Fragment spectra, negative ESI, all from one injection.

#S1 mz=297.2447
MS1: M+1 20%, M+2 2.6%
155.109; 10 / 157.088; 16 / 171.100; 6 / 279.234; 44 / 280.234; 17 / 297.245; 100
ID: The ion is C18H33O3-. Likely class: Fatty Acyls. (p = 1.00). Retention 429 s.
Peaks:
- 157.088 C8H13O3-
- 279.234 C18H31O2- (loss of H2O)
- 297.245 C18H33O3- (precursor)

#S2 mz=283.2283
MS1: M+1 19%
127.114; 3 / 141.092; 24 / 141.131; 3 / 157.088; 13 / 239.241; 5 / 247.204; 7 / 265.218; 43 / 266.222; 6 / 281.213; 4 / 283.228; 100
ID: The ion is C17H31O3-. Likely class: Fatty Acyls. (p = 1.00). Retention 437 s.
Peaks:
- 141.092 C8H13O2-
- 157.088 C8H13O3-
- 265.218 C17H29O2- (loss of H2O)
- 283.228 C17H31O3- (precursor)

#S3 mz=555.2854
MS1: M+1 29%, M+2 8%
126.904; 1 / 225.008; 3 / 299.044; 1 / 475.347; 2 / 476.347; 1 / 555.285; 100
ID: Likely formula C25H48O11S ([M-H]-, ion C25H47O11S-). Likely class: Glycerolipids. (p = 0.93). Retention 426 s.
Peaks:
- 225.008 C6H9O7S-
- 299.044 C9H15O9S-
- 555.285 C25H47O11S- (precursor)

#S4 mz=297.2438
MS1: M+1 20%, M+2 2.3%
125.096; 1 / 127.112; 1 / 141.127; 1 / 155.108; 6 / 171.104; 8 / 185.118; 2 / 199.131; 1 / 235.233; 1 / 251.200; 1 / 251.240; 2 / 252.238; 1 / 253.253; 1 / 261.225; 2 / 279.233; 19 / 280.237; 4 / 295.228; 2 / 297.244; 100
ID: The ion is C18H33O3-. Likely class: Fatty Acyls. (p = 1.00). Retention 463 s.
Peaks:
- 155.108 C9H15O2-
- 171.104 C9H15O3-
- 185.118 C10H17O3-
- 253.253 C17H33O- (loss of CO2)
- 279.233 C18H31O2- (loss of H2O)
- 297.244 C18H33O3- (precursor)

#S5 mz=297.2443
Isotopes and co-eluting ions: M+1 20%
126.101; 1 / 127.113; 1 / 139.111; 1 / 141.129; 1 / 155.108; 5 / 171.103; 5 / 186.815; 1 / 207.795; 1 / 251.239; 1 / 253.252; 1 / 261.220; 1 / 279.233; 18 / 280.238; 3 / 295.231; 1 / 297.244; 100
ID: The ion is C18H33O3-. Likely class: Fatty Acyls. (p = 1.00). Retention 459 s.
Peaks:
- 127.113 C8H15O-
- 141.129 C9H17O-
- 155.108 C9H15O2-
- 171.103 C9H15O3-
- 251.239 C17H31O- (loss of CH2O2)
- 279.233 C18H31O2- (loss of H2O)
- 297.244 C18H33O3- (precursor)

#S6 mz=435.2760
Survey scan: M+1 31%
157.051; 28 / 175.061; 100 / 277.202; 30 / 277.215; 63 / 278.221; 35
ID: The ion is C25H39O6-. Likely class: Fatty Acyls. (p = 0.91). Retention 436 s.
Peaks:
- 157.051 C7H9O4-
- 175.061 C7H11O5-
- 277.202 C14H29O5-

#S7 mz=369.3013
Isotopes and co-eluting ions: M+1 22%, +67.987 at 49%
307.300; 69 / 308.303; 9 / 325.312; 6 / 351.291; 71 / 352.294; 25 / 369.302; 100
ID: Likely formula C22H42O4 ([M-H]-, ion C22H41O4-). Likely class: Fatty Acyls. (p = 0.96). Retention 458 s.
Peaks:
- 307.300 C21H39O- (loss of CH2O3)
- 325.312 C21H41O2- (loss of CO2)
- 351.291 C22H39O3- (loss of H2O)
- 369.302 C22H41O4- (precursor)
Chance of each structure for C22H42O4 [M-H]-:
- Docosanedioate, O=C(O)CCCCCCCCCCCCCCCCCCCCC(=O)O, p=43%
- 3,3,16,16-tetramethyloctadecanedioic acid, CC(C)(CCCCCCCCCCCCC(C)(C)CC(=O)O)CC(=O)O, p=4%
- 3,12-dibutyltetradecanedioic acid, CCCCC(CCCCCCCCC(CCCC)CC(=O)O)CC(=O)O, p=4%
- not listed, p=49%

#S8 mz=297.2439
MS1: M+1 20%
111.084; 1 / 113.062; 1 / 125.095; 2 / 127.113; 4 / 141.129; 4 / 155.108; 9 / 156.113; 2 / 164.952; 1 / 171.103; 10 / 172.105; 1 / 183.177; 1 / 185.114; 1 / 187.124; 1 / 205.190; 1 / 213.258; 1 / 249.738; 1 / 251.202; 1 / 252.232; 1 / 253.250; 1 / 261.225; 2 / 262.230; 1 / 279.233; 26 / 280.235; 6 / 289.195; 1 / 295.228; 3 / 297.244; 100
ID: The ion is C18H33O3-. Likely class: Fatty Acyls. (p = 1.00). Retention 462 s.
Peaks:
- 127.113 C8H15O-
- 141.129 C9H17O-
- 155.108 C9H15O2-
- 171.103 C9H15O3-
- 279.233 C18H31O2- (loss of H2O)
- 297.244 C18H33O3- (precursor)

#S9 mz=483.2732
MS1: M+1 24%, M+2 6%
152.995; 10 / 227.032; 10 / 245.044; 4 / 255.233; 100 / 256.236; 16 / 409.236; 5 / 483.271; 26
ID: LPG 16:0, C22H45O9P, [M-H]-; lysophosphatidylglycerol by its class-specific fragments. Retention 430 s.
Peaks:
- 152.995 C3H6O5P-
- 227.032 C6H12O7P-
- 245.044 C6H14O8P-
- 255.233 C16H31O2-
- 409.236 C19H38O7P- (loss of C3H6O2)
- 483.271 C22H44O9P- (precursor)

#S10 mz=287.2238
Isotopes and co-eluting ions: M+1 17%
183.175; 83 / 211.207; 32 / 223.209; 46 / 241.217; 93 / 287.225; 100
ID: The ion is C16H31O4-. Likely class: Fatty Acyls. (p = 1.00). Retention 422 s.
Peaks:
- 183.175 C12H23O-
- 211.207 C14H27O- (loss of C2H4O3)
- 241.217 C15H29O2- (loss of CH2O2)
- 287.225 C16H31O4- (precursor)

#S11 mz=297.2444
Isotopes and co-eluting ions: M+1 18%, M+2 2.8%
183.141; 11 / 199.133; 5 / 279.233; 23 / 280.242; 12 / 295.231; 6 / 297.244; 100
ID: The ion is C18H33O3-. Likely class: Fatty Acyls. (p = 0.99). Retention 424 s.
Peaks:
- 279.233 C18H31O2- (loss of H2O)
- 297.244 C18H33O3- (precursor)

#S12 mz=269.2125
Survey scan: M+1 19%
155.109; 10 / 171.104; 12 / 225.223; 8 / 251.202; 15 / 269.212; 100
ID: The ion is C16H29O3-. Likely class: Fatty Acyls. (p = 1.00). Retention 408 s.
Peaks:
- 155.109 C9H15O2-
- 171.104 C9H15O3- (loss of C7H14)
- 225.223 C15H29O- (loss of CO2)
- 251.202 C16H27O2- (loss of H2O)
- 269.212 C16H29O3- (precursor)

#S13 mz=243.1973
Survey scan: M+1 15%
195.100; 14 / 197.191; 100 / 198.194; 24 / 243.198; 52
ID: The ion is C14H27O3-. (p = 0.91). Retention 434 s.
Peaks:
- 197.191 C13H25O- (loss of CH2O2)
- 243.198 C14H27O3- (precursor)

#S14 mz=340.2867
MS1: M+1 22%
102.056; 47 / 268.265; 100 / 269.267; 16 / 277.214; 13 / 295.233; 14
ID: Likely formula C20H39NO3 ([M-H]-, ion C20H38NO3-). (p = 0.94). Retention 455 s.
Peaks:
- 102.056 C4H8NO2-
- 268.265 C17H34NO- (loss of C3H4O2)
Chance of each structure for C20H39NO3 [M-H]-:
- 3-[hexadecanoyl(methyl)amino]propanoic acid, CCCCCCCCCCCCCCCC(=O)N(C)CCC(=O)O, p=15%
- not listed, p=85%

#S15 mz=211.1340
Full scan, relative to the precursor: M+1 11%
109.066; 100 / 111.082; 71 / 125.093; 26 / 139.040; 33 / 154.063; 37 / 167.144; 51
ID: Likely formula C12H20O3 ([M-H]-, ion C12H19O3-). (p = 0.97). Retention 408 s.
Peaks:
- 109.066 C7H9O-
- 111.082 C7H11O-
- 139.040 C7H7O3- (loss of C5H12)
- 154.063 C8H10O3-•
- 167.144 C11H19O- (loss of CO2)
Chance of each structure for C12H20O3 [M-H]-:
- 2-tert-butyl-5,5-dimethyl-4-oxohex-2-enoic acid, CC(C)(C)C(=O)C=C(C(=O)O)C(C)(C)C, p=6%
- 3,3-bis(2-methylpropyl)oxolane-2,5-dione, CC(C)CC1(CC(C)C)CC(=O)OC1=O, p=6%
- 3,5-ditert-butyl-5-hydroxyfuran-2-one, CC(C)(C)C1=CC(O)(C(C)(C)C)OC1=O, p=6%
- 3,4-ditert-butyloxolane-2,5-dione, CC(C)(C)C1C(=O)OC(=O)C1C(C)(C)C, p=3%
- not listed, p=79%

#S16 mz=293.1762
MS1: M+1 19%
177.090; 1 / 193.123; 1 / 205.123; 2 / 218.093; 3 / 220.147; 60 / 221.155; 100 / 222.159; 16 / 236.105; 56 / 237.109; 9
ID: The ion is C17H25O4-. (p = 1.00). Retention 328 s.
Peaks:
- 220.147 C14H20O2-•
- 221.155 C14H21O2- (loss of C3H4O2)
- 236.105 C13H16O4-•

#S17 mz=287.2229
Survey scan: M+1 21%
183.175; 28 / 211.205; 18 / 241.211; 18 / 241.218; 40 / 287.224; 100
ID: The ion is C16H31O4-. (p = 0.99). Retention 420 s.
Peaks:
- 183.175 C12H23O-
- 241.218 C15H29O2- (loss of CH2O2)
- 287.224 C16H31O4- (precursor)

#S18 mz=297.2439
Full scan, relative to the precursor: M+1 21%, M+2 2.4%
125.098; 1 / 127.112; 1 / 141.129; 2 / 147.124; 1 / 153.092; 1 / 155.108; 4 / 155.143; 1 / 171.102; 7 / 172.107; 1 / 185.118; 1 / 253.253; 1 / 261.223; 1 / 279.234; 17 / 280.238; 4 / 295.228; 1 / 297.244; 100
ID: The ion is C18H33O3-. Likely class: Fatty Acyls. (p = 1.00). Retention 460 s.
Peaks:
- 125.098 C8H13O-
- 127.112 C8H15O-
- 141.129 C9H17O-
- 155.108 C9H15O2-
- 171.102 C9H15O3-
- 253.253 C17H33O- (loss of CO2)
- 261.223 C18H29O- (loss of 2 H2O)
- 279.234 C18H31O2- (loss of H2O)
- 297.244 C18H33O3- (precursor)

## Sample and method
Source: Asparagopsis taxiformis
MS platform: Bruker timsTOF
Study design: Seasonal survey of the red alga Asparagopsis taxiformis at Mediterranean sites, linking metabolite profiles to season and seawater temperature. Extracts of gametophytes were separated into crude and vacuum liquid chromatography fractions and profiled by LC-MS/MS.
Time: Summer
Material: gametophyte thalli
Sampling year: 2021
This injection: month: 8; site: Bat galim
Project: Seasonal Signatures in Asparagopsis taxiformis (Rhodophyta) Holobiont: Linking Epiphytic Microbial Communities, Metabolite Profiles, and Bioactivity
